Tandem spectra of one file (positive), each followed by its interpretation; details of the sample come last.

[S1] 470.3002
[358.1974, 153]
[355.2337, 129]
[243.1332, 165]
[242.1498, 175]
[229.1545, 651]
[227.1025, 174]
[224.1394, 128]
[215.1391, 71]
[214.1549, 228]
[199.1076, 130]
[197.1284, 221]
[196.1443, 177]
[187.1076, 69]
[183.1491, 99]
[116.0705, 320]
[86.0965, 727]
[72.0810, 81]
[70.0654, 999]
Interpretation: Ion C22H40N5O6+, likely [M+H]+ of C22H39N5O6; structure open. Eluted at 2.5 min.
Candidates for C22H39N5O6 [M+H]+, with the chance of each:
- Gln-Leu-Leu-Pro, CC(C)CC(NC(=O)C(N)CCC(N)=O)C(=O)NC(CC(C)C)C(=O)N1CCCC1C(=O)O (8%)
- CCC(C)C(NC(=O)C(N)CCC(N)=O)C(=O)NC(CC(C)C)C(=O)N1CCCC1C(=O)O (in silico) (5%)
- not listed (87%)
Fragment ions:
- 358.1974 C16H28N3O6+
- 355.2337 C17H31N4O4+
- 243.1332 C11H19N2O4+
- 242.1498 C11H20N3O3+
- 229.1545 C11H21N2O3+
- 227.1025 C10H15N2O4+
- 224.1394 C11H18N3O2+
- 215.1391 C10H19N2O3+
- 214.1549 C10H20N3O2+
- 199.1076 C9H15N2O3+
- 197.1284 C10H17N2O2+
- 196.1443 C10H18N3O+
- 187.1076 C8H15N2O3+
- 183.1491 C10H19N2O+
- 116.0705 C5H10NO2+
- 86.0965 C5H12N+
- 72.0810 C4H10N+
- 70.0654 C4H8N+

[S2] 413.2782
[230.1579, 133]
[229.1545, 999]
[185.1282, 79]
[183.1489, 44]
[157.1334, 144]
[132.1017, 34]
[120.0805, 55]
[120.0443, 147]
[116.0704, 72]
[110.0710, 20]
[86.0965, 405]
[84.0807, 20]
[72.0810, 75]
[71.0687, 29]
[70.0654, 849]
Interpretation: Ion C20H37N4O5+, likely [M+H]+ of C20H36N4O5; structure open. Class: Polypeptides. Eluted at 2.5 min.
Fragment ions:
- 229.1545 C11H21N2O3+
- 185.1282 C9H17N2O2+
- 183.1489 C10H19N2O+
- 157.1334 C8H17N2O+
- 120.0443 C7H6NO+
- 116.0704 C5H10NO2+
- 86.0965 C5H12N+
- 72.0810 C4H10N+
- 70.0654 C4H8N+

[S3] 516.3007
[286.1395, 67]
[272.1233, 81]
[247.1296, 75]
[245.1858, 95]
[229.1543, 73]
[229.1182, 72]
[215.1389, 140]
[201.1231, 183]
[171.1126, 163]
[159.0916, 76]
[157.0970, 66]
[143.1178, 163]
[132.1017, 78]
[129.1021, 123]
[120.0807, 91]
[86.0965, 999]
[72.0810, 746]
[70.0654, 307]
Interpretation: Ion C23H42N5O8+, likely [M+H]+ of C23H41N5O8; structure open. Eluted at 2.6 min.
Fragment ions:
- 286.1395 C12H20N3O5+
- 272.1233 C11H18N3O5+
- 247.1296 C10H19N2O5+
- 245.1858 C12H25N2O3+
- 229.1543 C11H21N2O3+
- 229.1182 C10H17N2O4+
- 215.1389 C10H19N2O3+
- 201.1231 C9H17N2O3+
- 171.1126 C8H15N2O2+
- 159.0916 C10H11N2+
- 157.0970 C7H13N2O2+
- 143.1178 C7H15N2O+
- 132.1017 C6H14NO2+
- 86.0965 C5H12N+
- 72.0810 C4H10N+
- 70.0654 C4H8N+

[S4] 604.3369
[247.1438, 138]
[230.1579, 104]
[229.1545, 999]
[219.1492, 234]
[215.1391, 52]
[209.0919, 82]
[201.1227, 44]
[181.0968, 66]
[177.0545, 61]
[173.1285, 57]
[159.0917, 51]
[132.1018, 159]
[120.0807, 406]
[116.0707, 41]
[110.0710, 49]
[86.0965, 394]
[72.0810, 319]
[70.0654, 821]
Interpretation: The ion is C30H46N5O8+. Class: Polypeptides. Eluted at 2.7 min.
Fragment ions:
- 247.1438 C14H19N2O2+
- 229.1545 C11H21N2O3+
- 219.1492 C13H19N2O+
- 215.1391 C10H19N2O3+
- 209.0919 C10H13N2O3+
- 201.1227 C9H17N2O3+
- 181.0968 C9H13N2O2+
- 177.0545 C10H9O3+
- 173.1285 C8H17N2O2+
- 159.0917 C10H11N2+
- 132.1018 C6H14NO2+
- 116.0707 C5H10NO2+
- 110.0710 C5H8N3+
- 86.0965 C5H12N+
- 72.0810 C4H10N+
- 70.0654 C4H8N+

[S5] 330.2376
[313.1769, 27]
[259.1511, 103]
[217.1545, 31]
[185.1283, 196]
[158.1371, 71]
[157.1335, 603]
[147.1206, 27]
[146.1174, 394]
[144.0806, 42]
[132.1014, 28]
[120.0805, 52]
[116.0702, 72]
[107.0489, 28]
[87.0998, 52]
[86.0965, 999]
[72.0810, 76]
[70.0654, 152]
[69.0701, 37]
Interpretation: Ion C16H32N3O4+, likely [M+H]+ of C16H31N3O4; structure open. Class: Polypeptides. Eluted at 2.7 min.
Fragment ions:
- 185.1283 C9H17N2O2+
- 157.1335 C8H17N2O+
- 146.1174 C7H16NO2+
- 144.0806 C10H10N+
- 116.0702 C5H10NO2+
- 86.0965 C5H12N+
- 72.0810 C4H10N+
- 70.0654 C4H8N+

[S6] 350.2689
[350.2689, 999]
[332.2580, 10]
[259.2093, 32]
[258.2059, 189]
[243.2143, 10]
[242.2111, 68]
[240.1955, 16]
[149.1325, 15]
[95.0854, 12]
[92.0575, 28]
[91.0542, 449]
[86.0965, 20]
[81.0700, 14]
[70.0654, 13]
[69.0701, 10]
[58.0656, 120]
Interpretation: The ion is C21H36NO3+. Eluted at 2.8 min.
Fragment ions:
- 350.2689 C21H36NO3+ (precursor)
- 258.2059 C14H28NO3+ loss of C7H8
- 242.2111 C14H28NO2+
- 91.0542 C7H7+
- 86.0965 C5H12N+
- 58.0656 C3H8N+

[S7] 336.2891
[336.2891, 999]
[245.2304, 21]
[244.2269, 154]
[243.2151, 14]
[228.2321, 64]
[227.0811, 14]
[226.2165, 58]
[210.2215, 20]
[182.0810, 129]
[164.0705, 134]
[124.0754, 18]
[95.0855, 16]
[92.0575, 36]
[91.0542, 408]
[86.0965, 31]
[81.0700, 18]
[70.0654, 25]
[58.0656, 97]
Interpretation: The ion is C21H38NO2+. Eluted at 2.8 min.
Fragment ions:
- 336.2891 C21H38NO2+ (precursor)
- 244.2269 C14H30NO2+ loss of C7H8
- 228.2321 C14H30NO+
- 226.2165 C14H28NO+
- 210.2215 C14H28N+
- 124.0754 C7H10NO+
- 95.0855 C7H11+
- 91.0542 C7H7+
- 86.0965 C5H12N+
- 81.0700 C6H9+
- 70.0654 C4H8N+
- 58.0656 C3H8N+

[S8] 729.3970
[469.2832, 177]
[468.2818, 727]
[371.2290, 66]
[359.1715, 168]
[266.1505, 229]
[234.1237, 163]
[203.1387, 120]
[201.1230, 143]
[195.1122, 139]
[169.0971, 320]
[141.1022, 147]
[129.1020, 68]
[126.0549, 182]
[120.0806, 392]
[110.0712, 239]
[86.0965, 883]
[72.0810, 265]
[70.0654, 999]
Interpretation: Ion C35H53N8O9+, likely [M+H]+ of C35H52N8O9; structure open. Class: Polypeptides. Eluted at 2.9 min.
Candidates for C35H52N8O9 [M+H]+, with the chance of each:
- CC(C)CC(NC(=O)C(C)NC(=O)C1CCCN1C(=O)C1CCCN1C(=O)C(Cc1ccccc1)NC(=O)C(N)CC(N)=O)C(=O)NC(C)C(=O)O (in silico) (19%)
- not listed (81%)
Fragment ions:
- 468.2818 C22H38N5O6+
- 266.1505 C13H20N3O3+
- 234.1237 C12H16N3O2+
- 203.1387 C9H19N2O3+
- 201.1230 C9H17N2O3+
- 195.1122 C10H15N2O2+
- 169.0971 C8H13N2O2+
- 141.1022 C7H13N2O+
- 126.0549 C6H8NO2+
- 110.0712 C5H8N3+
- 86.0965 C5H12N+
- 72.0810 C4H10N+
- 70.0654 C4H8N+

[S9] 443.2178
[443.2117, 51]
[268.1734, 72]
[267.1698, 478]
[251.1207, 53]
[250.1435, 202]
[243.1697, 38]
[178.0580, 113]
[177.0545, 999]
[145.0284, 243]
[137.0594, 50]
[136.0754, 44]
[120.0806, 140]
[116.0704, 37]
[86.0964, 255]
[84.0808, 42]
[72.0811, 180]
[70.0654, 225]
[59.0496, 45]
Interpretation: The ion is C24H31N2O6+. Class: Cinnamic acids and derivatives. Eluted at 2.9 min.
Fragment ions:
- 267.1698 C14H23N2O3+
- 250.1435 C14H20NO3+
- 177.0545 C10H9O3+
- 145.0284 C9H5O2+
- 137.0594 C8H9O2+
- 136.0754 C8H10NO+
- 86.0964 C5H12N+
- 84.0808 C5H10N+
- 72.0811 C4H10N+
- 70.0654 C4H8N+
- 59.0496 C3H7O+

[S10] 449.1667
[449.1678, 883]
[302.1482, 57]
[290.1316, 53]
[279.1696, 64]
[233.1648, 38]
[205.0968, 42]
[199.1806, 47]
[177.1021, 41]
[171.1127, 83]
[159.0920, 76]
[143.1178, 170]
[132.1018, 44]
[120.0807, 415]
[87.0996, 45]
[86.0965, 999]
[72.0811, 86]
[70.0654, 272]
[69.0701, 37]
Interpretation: Ion C23H26N2NaO6+, likely [M+Na]+ of C23H26N2O6; structure open. This ion alone may not settle the call. Eluted at 2.9 min.
Fragment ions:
- 449.1678 C23H26N2NaO6+ (precursor)
- 279.1696 C15H23N2O3+
- 205.0968 C11H13N2O2+
- 177.1021 C10H13N2O+
- 171.1127 C8H15N2O2+
- 159.0920 C10H11N2+
- 143.1178 C7H15N2O+
- 132.1018 C6H14NO2+
- 86.0965 C5H12N+
- 72.0811 C4H10N+
- 70.0654 C4H8N+

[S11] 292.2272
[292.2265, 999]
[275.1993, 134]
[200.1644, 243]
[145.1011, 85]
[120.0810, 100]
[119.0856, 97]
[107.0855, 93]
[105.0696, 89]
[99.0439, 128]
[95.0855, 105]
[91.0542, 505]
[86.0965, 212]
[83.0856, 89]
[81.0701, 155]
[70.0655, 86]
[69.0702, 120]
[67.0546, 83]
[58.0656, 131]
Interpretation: The ion is C18H30NO2+. Eluted at 2.9 min.
Fragment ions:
- 292.2265 C18H30NO2+ (precursor)
- 275.1993 C18H27O2+ loss of NH3
- 200.1644 C11H22NO2+ loss of C7H8
- 145.1011 C11H13+
- 119.0856 C9H11+
- 107.0855 C8H11+
- 105.0696 C8H9+
- 99.0439 C5H7O2+
- 95.0855 C7H11+
- 91.0542 C7H7+
- 86.0965 C5H12N+
- 83.0856 C6H11+
- 81.0701 C6H9+
- 70.0655 C4H8N+
- 69.0702 C5H9+
- 67.0546 C5H7+
- 58.0656 C3H8N+

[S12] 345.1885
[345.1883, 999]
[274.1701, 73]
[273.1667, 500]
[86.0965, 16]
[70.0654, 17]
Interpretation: Ion C15H30NaO7+, likely [M+Na]+ of C15H30O7; structure open. Eluted at 2.9 min.
Candidates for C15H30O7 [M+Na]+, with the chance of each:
- CC(O)COC(C)COC(C)COC(C)COCCC(=O)O (22%)
- CC(O)COC(C)COC(C)COC(C)COC(C)C(=O)O (in silico) (12%)
- CCCCOCCOCCOCCOCCOCCC(=O)O (7%)
- not listed (59%)
Fragment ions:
- 345.1883 C15H30NaO7+ (precursor)
- 273.1667 C12H26NaO5+ loss of C3H4O2

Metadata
Organism: Mus musculus
Mass spectrometer: Q Exactive
Preparation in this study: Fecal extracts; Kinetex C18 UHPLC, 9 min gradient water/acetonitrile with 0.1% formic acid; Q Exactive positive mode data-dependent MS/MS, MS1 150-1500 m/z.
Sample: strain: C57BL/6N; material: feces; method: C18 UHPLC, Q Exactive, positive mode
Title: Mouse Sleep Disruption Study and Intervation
